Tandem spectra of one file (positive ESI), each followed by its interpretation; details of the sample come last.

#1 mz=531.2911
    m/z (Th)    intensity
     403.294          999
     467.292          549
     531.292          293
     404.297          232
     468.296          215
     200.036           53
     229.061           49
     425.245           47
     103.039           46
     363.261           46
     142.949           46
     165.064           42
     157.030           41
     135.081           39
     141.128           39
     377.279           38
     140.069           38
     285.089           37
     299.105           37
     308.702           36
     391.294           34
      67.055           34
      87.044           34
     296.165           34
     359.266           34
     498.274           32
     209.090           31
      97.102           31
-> Unassigned. Elutes at 4.7 min.

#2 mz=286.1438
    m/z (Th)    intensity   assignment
     201.055          999 C12H9O3+ (C5H11N lost)
     286.144          514  precursor
     106.086          245
     135.044          207    C8H7O2+
      88.076          149
     202.059          145
      86.097           86    C5H12N+
     112.076           76   C6H10NO+
     227.201           50
     143.050           46    C10H7O+
     171.045           45   C11H7O2+
      84.081           42    C5H10N+
      69.070           37      C5H9+
     173.060           34   C11H9O2+
      95.086           26
     115.054           26      C9H7+
      70.065           22
-> C17H19NO3, [M+H]+: Piperine or an isomer (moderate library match). O=C(C=CC=Cc1ccc2c(c1)OCO2)N1CCCCC1. Belongs to Alkaloids and derivatives. Elutes at 4.8 min.

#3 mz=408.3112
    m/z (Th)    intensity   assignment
     309.258          999 C23H33+ (CH9NO4 lost)
     355.263          652 C24H35O2+ (2 H2O + NH3 lost)
     373.274          640 C24H37O3+ (H2O + NH3 lost)
     145.101          432    C11H13+
     310.261          267
     391.284          216 C24H39O4+ (NH3 lost)
     356.267          195
     337.253          193 C24H33O+ (H9NO3 lost)
     374.277          180
     149.133          157    C11H17+
     215.180          157    C16H23+
     199.149          108    C15H19+
     213.164          105    C16H21+
     147.117           89    C11H15+
     109.101           87     C8H13+
      81.070           83      C6H9+
     201.164           77    C15H21+
     107.086           73     C8H11+
     159.117           73    C12H15+
     338.256           69
     161.133           64    C12H17+
     245.154           62
      95.086           62     C7H11+
     255.175           62
     133.102           60    C10H13+
     319.242           56
     121.102           55     C9H13+
     119.086           55     C9H11+
-> [M+NH4]+ of C24H38O4. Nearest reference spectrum 12-Ketolithocholic acid, C1CC2CC(O)CCC2(C)C2CC(=O)C3(C)C(C(C)CCC(=O)O)CCC3C12; the fit is partial, so an isomer is as likely. Class: Steroids and steroid derivatives. Elutes at 4.7 min.

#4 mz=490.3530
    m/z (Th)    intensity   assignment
     430.332          999 C27H44NO3+ (C2H4O2 lost)
     490.353          645  precursor
     273.221          460   C19H29O+
     431.335          298
     255.211          282    C19H27+
     383.295          261  C26H39O2+
     412.321          211 C27H42NO2+ (C2H6O3 lost)
      70.065          167     C4H8N+
     121.065          123     C8H9O+
     274.225           92
     161.132           84    C12H17+
     147.117           79    C11H15+
     384.298           72
     161.096           68   C11H13O+
     100.076           57   C5H10NO+
     165.091           55  C10H13O2+
     413.326           54
     256.215           53
     472.342           48 C29H46NO4+ (H2O lost)
     178.123           44  C11H16NO+
     147.081           43   C10H11O+
     133.102           42    C10H13+
     159.116           42    C12H15+
     173.133           41    C13H17+
     432.340           39
     145.101           37
     135.117           35
     121.101           35
-> Composition C29H48NO5+; not identified further. Likely class: Steroids and steroid derivatives. Estimated probability 1.00. Elutes at 4.1 min.

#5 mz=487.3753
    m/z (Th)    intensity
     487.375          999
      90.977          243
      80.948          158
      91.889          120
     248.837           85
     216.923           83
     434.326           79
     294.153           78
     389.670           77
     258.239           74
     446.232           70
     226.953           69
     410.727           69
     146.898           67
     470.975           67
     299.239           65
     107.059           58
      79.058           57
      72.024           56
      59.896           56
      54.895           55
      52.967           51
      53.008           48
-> No annotation. Elutes at 5.4 min.

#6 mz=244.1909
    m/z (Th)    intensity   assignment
     226.180          999 C13H24NO2+ (H2O lost)
     180.175          232 C12H22N+ (CH2O2 + H2O lost)
     107.967          202
      81.070          149      C6H9+
     227.184          145
     121.101          119     C9H13+
      95.086          118     C7H11+
     163.148          102 C12H19+ (CH7NO3 lost)
     169.086           92
     208.170           90 C13H22NO+ (2 H2O lost)
      90.977           89
      83.086           72     C6H11+
     107.086           71     C8H11+
     181.097           71
      97.101           70     C7H13+
     181.159           56 C12H21O+ (CH5NO2 lost)
     227.201           52
      86.097           50    C5H12N+
     109.102           50     C8H13+
      91.889           48
      99.080           46    C6H11O+
      57.034           43     C3H5O+
      67.055           43      C5H7+
     111.081           40    C7H11O+
     147.117           40
     191.180           37
     149.133           37
     213.238           36
-> Ion C13H26NO3+, likely [M+H]+ of C13H25NO3; structure open. Likely class: Fatty Acyls. Estimated probability 0.93. Elutes at 5.2 min.
Ranked candidates for C13H25NO3 [M+H]+: 13-amino-13-oxotridecanoic acid, NC(=O)CCCCCCCCCCCC(=O)O (in silico) (21%); not listed (79%)

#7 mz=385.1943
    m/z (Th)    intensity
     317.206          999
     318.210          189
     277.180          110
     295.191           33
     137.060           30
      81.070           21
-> Unknown. Elutes at 5.3 min.

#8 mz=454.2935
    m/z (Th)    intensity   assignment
     313.274          999  C19H37O3+
     318.210          422
     454.296          413  precursor
     317.207          329
      62.061          220    C2H8NO+
     314.277          172
      71.086          153     C5H11+
     155.010          135   C3H8O5P+
      95.086          126     C7H11+
      59.050          125     C3H7O+
     128.032          120
      81.070          114      C6H9+
     109.102          112     C8H13+
     123.117          103     C9H15+
      57.070          103      C4H9+
     142.027           82  C2H9NO4P+
     319.212           82
     422.675           80
     282.279           79  C18H36NO+
      95.049           75     C6H7O+
     210.056           74
     233.810           73
      93.070           72      C7H9+
      89.060           70    C4H9O2+
      84.919           61
      95.963           60
      57.034           59     C3H5O+
      57.966           58
-> lysophosphatidylethanolamine; LPE 16:0; C21H44NO7P; [M+H]+. Elutes at 5.4 min.

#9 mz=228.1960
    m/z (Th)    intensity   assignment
      95.086          999     C7H11+
     175.148          657 C13H19+ (2 H2O + NH3 lost)
     109.101          629     C8H13+
      81.070          430      C6H9+
      83.086          416     C6H11+
      97.101          301     C7H13+
     193.159          271 C13H21O+ (H2O + NH3 lost)
      67.055          266      C5H7+
     133.102          216 C10H13+ (C3H13NO2 lost)
     119.086          215     C9H11+
      69.070          183      C5H9+
      55.055          175      C4H7+
     147.117          152 C11H15+ (C2H11NO2 lost)
      93.070          142      C7H9+
     111.081          128    C7H11O+
     151.148          122 C11H19+ (C2H7NO2 lost)
     149.133          115 C11H17+ (C2H9NO2 lost)
     228.196          108  precursor
     137.097           99
     107.086           94     C8H11+
      97.065           94     C6H9O+
      96.089           92
     176.152           88
     211.170           80 C13H23O2+ (NH3 lost)
     135.117           74 C10H15+ (C3H11NO2 lost)
     123.081           71    C8H11O+
      91.054           70      C7H7+
      90.977           69
-> Composition C13H26NO2+; not identified further. Likely class: Fatty Acyls. Estimated probability 1.00. Elutes at 4.3 min.

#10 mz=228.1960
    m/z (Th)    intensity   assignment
      95.086          999     C7H11+
     109.101          826     C8H13+
     175.149          541 C13H19+ (2 H2O + NH3 lost)
      81.070          446      C6H9+
      83.086          432     C6H11+
     119.086          366     C9H11+
      67.055          333      C5H7+
     193.159          273 C13H21O+ (H2O + NH3 lost)
      97.101          255     C7H13+
      90.977          233
      69.070          217      C5H9+
     176.152          178
      55.055          175      C4H7+
     228.196          170  precursor
     133.102          157 C10H13+ (C3H13NO2 lost)
     212.165          153 C12H22NO2+ (CH4 lost)
      93.070          152      C7H9+
     147.117          143 C11H15+ (C2H11NO2 lost)
     151.148          142 C11H19+ (C2H7NO2 lost)
     111.081          135    C7H11O+
     121.101          113     C9H13+
     149.133          111 C11H17+ (C2H9NO2 lost)
      85.065          110     C5H9O+
     137.096          109
     123.117          104     C9H15+
      91.054           96      C7H7+
      97.065           93     C6H9O+
      96.089           91
-> Composition C13H26NO2+; not identified further. Likely class: Fatty Acyls. Estimated probability 1.00. Elutes at 4.7 min.

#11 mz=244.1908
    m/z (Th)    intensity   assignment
     226.180          999 C13H24NO2+ (H2O lost)
     180.175          272 C12H22N+ (CH2O2 + H2O lost)
     163.148          190 C12H19+ (CH7NO3 lost)
     107.967          171
      95.086          153     C7H11+
     208.170          116 C13H22NO+ (2 H2O lost)
     227.183          104
     169.086          100
     181.097           89
      81.070           85      C6H9+
     121.101           81     C9H13+
      90.977           81
      97.101           74     C7H13+
     109.065           71     C7H9O+
      86.097           68    C5H12N+
     109.101           68     C8H13+
     107.086           67     C8H11+
      93.070           66      C7H9+
      83.086           61     C6H11+
      97.065           58     C6H9O+
     120.081           47    C8H10N+
      85.065           46     C5H9O+
      79.054           44      C6H7+
     147.117           44 C11H15+ (C2H11NO3 lost)
     149.133           42 C11H17+ (C2H9NO3 lost)
     100.112           40    C6H14N+
     173.133           39
     123.117           38
-> Ion C13H26NO3+, likely [M+H]+ of C13H25NO3; structure open. Likely class: Fatty Acyls. Estimated probability 0.93. Elutes at 4.6 min.
Ranked candidates for C13H25NO3 [M+H]+: 13-amino-13-oxotridecanoic acid, NC(=O)CCCCCCCCCCCC(=O)O (in silico) (21%); not listed (79%)

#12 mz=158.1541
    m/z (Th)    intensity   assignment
     158.154          999  precursor
     102.091          359 C5H12NO+ (C4H8 lost)
     125.003          151
     106.992          120
      57.070           76      C4H9+
      97.008           58
      90.977           53
      72.081           45 C4H10N+ (C5H10O lost)
     113.964           43
     128.951           29
      78.997           25
     103.095           24
      55.935           24
     131.975           23
      98.097           21 C6H12N+ (C3H8O lost)
     135.946           17
      70.065           12
     116.107           12
     107.950            9
     146.962            8
      90.948            7
-> Composition C9H20NO+; not identified further. Estimated probability 1.00. Elutes at 4.1 min.

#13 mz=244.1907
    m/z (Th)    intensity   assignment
     226.180          999 C13H24NO2+ (H2O lost)
     180.175          270 C12H22N+ (CH2O2 + H2O lost)
     163.148          187 C12H19+ (CH7NO3 lost)
      81.070          170      C6H9+
     227.184          167
      95.086          134     C7H11+
     181.159          110 C12H21O+ (CH5NO2 lost)
     107.967           97
      83.086           95     C6H11+
     169.086           85
     107.086           80     C8H11+
     121.101           75     C9H13+
      69.070           73      C5H9+
     208.170           69 C13H22NO+ (2 H2O lost)
     135.117           61    C10H15+
     109.065           60     C7H9O+
      90.977           55
      97.101           54     C7H13+
     109.101           50     C8H13+
     198.186           48 C12H24NO+ (CH2O2 lost)
     111.081           43    C7H11O+
      86.060           38
     173.133           35
      93.070           34
      91.890           33
      99.080           32
     125.096           31
     114.091           31
-> Ion C13H26NO3+, likely [M+H]+ of C13H25NO3; structure open. Likely class: Fatty Acyls. Estimated probability 0.95. Elutes at 5.7 min.
Ranked candidates for C13H25NO3 [M+H]+: 13-amino-13-oxotridecanoic acid, NC(=O)CCCCCCCCCCCC(=O)O (in silico) (21%); not listed (79%)

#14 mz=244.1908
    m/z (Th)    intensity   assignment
     226.180          999 C13H24NO2+ (H2O lost)
     180.175          267 C12H22N+ (CH2O2 + H2O lost)
     107.967          216
     227.184          194
     163.148          155 C12H19+ (CH7NO3 lost)
      81.070          103      C6H9+
      95.086          101     C7H11+
     208.170          101 C13H22NO+ (2 H2O lost)
     121.101           91     C9H13+
     107.086           83     C8H11+
      83.086           70     C6H11+
      97.101           65     C7H13+
     198.185           63 C12H24NO+ (CH2O2 lost)
     169.086           63
      86.097           57    C5H12N+
     109.065           55     C7H9O+
     181.159           53 C12H21O+ (CH5NO2 lost)
     123.117           53     C9H15+
      90.977           49
     181.098           42
      55.055           41      C4H7+
     111.081           40
      57.070           37
      85.065           33
      96.081           33
      69.070           33
     120.081           32
      71.086           31
-> Ion C13H26NO3+, likely [M+H]+ of C13H25NO3; structure open. Likely class: Fatty Acyls. Estimated probability 0.94. Elutes at 5.5 min.
Ranked candidates for C13H25NO3 [M+H]+: 13-amino-13-oxotridecanoic acid, NC(=O)CCCCCCCCCCCC(=O)O (in silico) (13%); N-Undecanoylglycine, CCCCCCCCCCC(=O)NCC(=O)O (5%); not listed (82%)

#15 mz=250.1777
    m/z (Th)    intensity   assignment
     250.178          999  precursor
      59.050          140     C3H7O+
      81.070          110      C6H9+
     123.080           97    C8H11O+
      57.070           88      C4H9+
      95.086           75     C7H11+
     220.100           73
     109.065           72     C7H9O+
      80.948           66
     159.117           63 C12H15+ (CH10NNaO2 lost)
     167.107           57 C10H15O2+ (C3H10NNa lost)
     217.169           57
     179.976           57
     153.091           57 C9H13O2+ (C4H12NNa lost)
      68.936           50
-> Composition C13H25NNaO2+; not identified further. This ion alone may not settle the call. Estimated probability 0.97. Elutes at 5.4 min.

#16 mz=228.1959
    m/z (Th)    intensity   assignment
      95.086          999     C7H11+
     175.148          671 C13H19+ (2 H2O + NH3 lost)
     109.101          615     C8H13+
      81.070          488      C6H9+
      83.086          409     C6H11+
      67.055          282      C5H7+
      69.070          271      C5H9+
      97.101          248     C7H13+
     133.102          234 C10H13+ (C3H13NO2 lost)
     193.159          228 C13H21O+ (H2O + NH3 lost)
      55.055          209      C4H7+
     119.086          173     C9H11+
     228.196          159  precursor
     212.165          139 C12H22NO2+ (CH4 lost)
     147.117          138 C11H15+ (C2H11NO2 lost)
     121.101          138     C9H13+
     107.086          137     C8H11+
     163.965          135
     111.081          133    C7H11O+
      97.065          131     C6H9O+
     137.096          119
      93.070          117      C7H9+
     151.149          108 C11H19+ (C2H7NO2 lost)
      96.089          101
     135.117          101 C10H15+ (C3H11NO2 lost)
     211.170           99 C13H23O2+ (NH3 lost)
     149.133           98 C11H17+ (C2H9NO2 lost)
     176.152           96
-> Composition C13H26NO2+; not identified further. Likely class: Fatty Acyls. Estimated probability 1.00. Elutes at 5.7 min.

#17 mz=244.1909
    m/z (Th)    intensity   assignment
     226.180          999 C13H24NO2+ (H2O lost)
     180.175          258 C12H22N+ (CH2O2 + H2O lost)
     163.148          243 C12H19+ (CH7NO3 lost)
      81.070          218      C6H9+
      83.086          184     C6H11+
      95.085          166     C7H11+
     227.184          141
      97.101          135     C7H13+
     107.086          130     C8H11+
     208.170          105 C13H22NO+ (2 H2O lost)
     107.967          104
     121.101           98     C9H13+
     125.096           95    C8H13O+
     198.186           89 C12H24NO+ (CH2O2 lost)
     181.159           78 C12H21O+ (CH5NO2 lost)
      67.055           76      C5H7+
     169.086           72
     109.101           70     C8H13+
      86.097           69    C5H12N+
      97.065           69     C6H9O+
     111.081           64    C7H11O+
      69.070           57      C5H9+
      85.065           55     C5H9O+
     124.112           53    C8H14N+
     173.132           53 C13H17+ (H9NO3 lost)
      71.086           51     C5H11+
     149.133           50 C11H17+ (C2H9NO3 lost)
      90.977           46
-> Ion C13H26NO3+, likely [M+H]+ of C13H25NO3; structure open. Likely class: Fatty Acyls. Estimated probability 0.95. Elutes at 4.3 min.
Ranked candidates for C13H25NO3 [M+H]+: 13-amino-13-oxotridecanoic acid, NC(=O)CCCCCCCCCCCC(=O)O (in silico) (21%); not listed (79%)

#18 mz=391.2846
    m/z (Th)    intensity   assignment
     309.258          999 C23H33+ (CH6O4 lost)
     149.024          675
     145.101          541    C11H13+
     355.263          508 C24H35O2+ (2 H2O lost)
     310.261          282
     373.274          225 C24H37O3+ (H2O lost)
     337.253          214 C24H33O+ (3 H2O lost)
     149.133          210    C11H17+
     356.267          152
     215.180          123    C16H23+
     199.149          118    C15H19+
      71.086          110
     147.117          109    C11H15+
     201.164          100    C15H21+
     107.086           92     C8H11+
     213.164           87    C16H21+
     109.101           85     C8H13+
     319.242           84 C24H31+ (H8O4 lost)
     159.117           83    C12H15+
      95.086           82     C7H11+
      57.070           80
      81.070           78      C6H9+
     227.179           77    C17H23+
     150.027           74
     374.277           71
     146.105           68
     121.101           67     C9H13+
     133.102           66    C10H13+
-> Putatively 12-Ketolithocholic acid (C24H38O4, [M+H]+): C12(C)CCC(O)CC1CCC1C2CC(=O)C2(C)C(C(C)CCC(=O)O)CCC12. Elutes at 4.7 min.

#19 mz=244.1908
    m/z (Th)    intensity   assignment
     226.180          999 C13H24NO2+ (H2O lost)
     180.175          293 C12H22N+ (CH2O2 + H2O lost)
     107.967          220
     227.184          212
     163.148          202 C12H19+ (CH7NO3 lost)
      83.086          186     C6H11+
     208.170          182 C13H22NO+ (2 H2O lost)
      81.070          175      C6H9+
     198.185          107 C12H24NO+ (CH2O2 lost)
     135.117          106    C10H15+
     181.098          102
     169.086           97
      97.101           96     C7H13+
     121.101           94     C9H13+
      91.889           91
      90.977           88
     107.086           87     C8H11+
      95.086           85     C7H11+
      67.055           66      C5H7+
      97.065           63     C6H9O+
     111.080           62    C7H11O+
     149.133           60 C11H17+ (C2H9NO3 lost)
     124.112           59    C8H14N+
     173.134           59 C13H17+ (H9NO3 lost)
     109.065           55     C7H9O+
     100.076           55   C5H10NO+
      86.097           54    C5H12N+
     171.980           46
-> Ion C13H26NO3+, likely [M+H]+ of C13H25NO3; structure open. Likely class: Fatty Acyls. Estimated probability 0.94. Elutes at 4.7 min.
Ranked candidates for C13H25NO3 [M+H]+: 13-amino-13-oxotridecanoic acid, NC(=O)CCCCCCCCCCCC(=O)O (in silico) (13%); N-Undecanoylglycine, CCCCCCCCCCC(=O)NCC(=O)O (5%); not listed (82%)

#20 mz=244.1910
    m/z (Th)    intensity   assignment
     226.180          999 C13H24NO2+ (H2O lost)
     180.175          293 C12H22N+ (CH2O2 + H2O lost)
     227.184          213
     107.967          149
     208.170          146 C13H22NO+ (2 H2O lost)
      81.070          142      C6H9+
      95.086          135     C7H11+
     121.101          132     C9H13+
     169.086          107
      83.086          107     C6H11+
     109.101          106     C8H13+
     163.148          102 C12H19+ (CH7NO3 lost)
     107.086           99     C8H11+
     181.098           91
      62.060           86    C2H8NO+
      97.101           83     C7H13+
      69.070           75      C5H9+
     198.185           69 C12H24NO+ (CH2O2 lost)
     109.065           65     C7H9O+
     149.133           63 C11H17+ (C2H9NO3 lost)
     191.180           63
     123.081           60    C8H11O+
      90.977           58
      57.070           57      C4H9+
      67.055           57      C5H7+
     181.178           56
     181.159           55 C12H21O+ (CH5NO2 lost)
     227.200           55
-> Composition C13H26NO3+; not identified further. Estimated probability 0.98. Elutes at 5.0 min.

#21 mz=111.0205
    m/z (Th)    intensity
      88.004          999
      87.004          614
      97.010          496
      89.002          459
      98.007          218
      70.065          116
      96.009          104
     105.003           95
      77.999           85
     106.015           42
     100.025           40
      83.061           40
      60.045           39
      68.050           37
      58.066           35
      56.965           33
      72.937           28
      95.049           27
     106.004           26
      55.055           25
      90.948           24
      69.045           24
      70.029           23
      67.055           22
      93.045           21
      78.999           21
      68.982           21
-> Unknown. Elutes at 5.6 min.

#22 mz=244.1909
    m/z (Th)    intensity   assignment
     226.180          999 C13H24NO2+ (H2O lost)
     180.175          408 C12H22N+ (CH2O2 + H2O lost)
     107.967          271
     227.184          178
     163.148          170 C12H19+ (CH7NO3 lost)
      81.070          155      C6H9+
     121.102          144     C9H13+
      90.977          127
     181.159          122 C12H21O+ (CH5NO2 lost)
      95.086          118     C7H11+
     107.086          110     C8H11+
      83.086          106     C6H11+
     208.170          102 C13H22NO+ (2 H2O lost)
     169.086          101
     123.080           97    C8H11O+
     173.133           86 C13H17+ (H9NO3 lost)
      97.065           73     C6H9O+
      97.101           71     C7H13+
      55.055           68      C4H7+
     109.101           67     C8H13+
     181.098           65
      67.055           64      C5H7+
      86.097           56    C5H12N+
      69.070           54      C5H9+
      70.066           54     C4H8N+
     147.117           51 C11H15+ (C2H11NO3 lost)
      71.086           49     C5H11+
     109.065           49     C7H9O+
-> Ion C13H26NO3+, likely [M+H]+ of C13H25NO3; structure open. Likely class: Fatty Acyls. Estimated probability 0.95. Elutes at 5.4 min.
Ranked candidates for C13H25NO3 [M+H]+: 13-amino-13-oxotridecanoic acid, NC(=O)CCCCCCCCCCCC(=O)O (in silico) (13%); N-Undecanoylglycine, CCCCCCCCCCC(=O)NCC(=O)O (5%); not listed (82%)

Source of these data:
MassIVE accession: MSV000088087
